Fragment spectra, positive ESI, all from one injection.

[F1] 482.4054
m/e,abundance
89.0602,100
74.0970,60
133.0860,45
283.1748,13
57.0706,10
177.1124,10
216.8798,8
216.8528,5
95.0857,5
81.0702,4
Composition C25H56NO7+; not identified further. Class: Organooxygen compounds. Confidence 0.95. Observed at 10.7 min.
Peaks: 283.1748 C12H27O7+ loss of C13H29N; 95.0857 C7H11+; 57.0706 C4H9+

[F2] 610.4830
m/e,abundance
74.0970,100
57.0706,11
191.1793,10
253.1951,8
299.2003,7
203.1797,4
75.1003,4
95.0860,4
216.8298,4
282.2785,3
No confident match or formula. Observed at 10.8 min.

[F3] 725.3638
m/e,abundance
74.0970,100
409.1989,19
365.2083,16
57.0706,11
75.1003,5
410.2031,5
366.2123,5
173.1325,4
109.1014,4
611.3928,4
Unknown. Observed at 10.7 min.

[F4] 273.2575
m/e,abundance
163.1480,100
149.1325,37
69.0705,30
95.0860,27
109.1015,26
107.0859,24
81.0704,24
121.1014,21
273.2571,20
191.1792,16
Composition C20H33+; not identified further. Confidence 1.00. Observed at 10.8 min.
Peaks: 273.2571 C20H33+ (precursor); 191.1792 C14H23+ loss of C6H10; 163.1480 C12H19+ loss of C8H14; 149.1325 C11H17+ loss of C9H16; 109.1015 C8H13+ loss of C12H20; 107.0859 C8H11+ loss of C12H22; 95.0860 C7H11+ loss of C13H22; 81.0704 C6H9+ loss of C14H24; 69.0705 C5H9+

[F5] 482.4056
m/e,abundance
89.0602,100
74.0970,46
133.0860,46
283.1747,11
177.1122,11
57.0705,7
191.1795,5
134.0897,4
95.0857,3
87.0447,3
Composition C25H56NO7+; not identified further. Confidence 0.95. Observed at 10.8 min.
Peaks: 283.1747 C12H27O7+ loss of C13H29N; 191.1795 C14H23+; 57.0705 C4H9+

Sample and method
Source given for the study: environmental samples
Mass spectrometer: Q Exactive HF
Preparation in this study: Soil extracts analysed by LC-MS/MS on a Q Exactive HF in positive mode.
Material: forest soil
Setting: forest
Method: positive mode LC-MS/MS, Q Exactive HF
Project: Tuebingen Forest Soil Meta-Metabolome
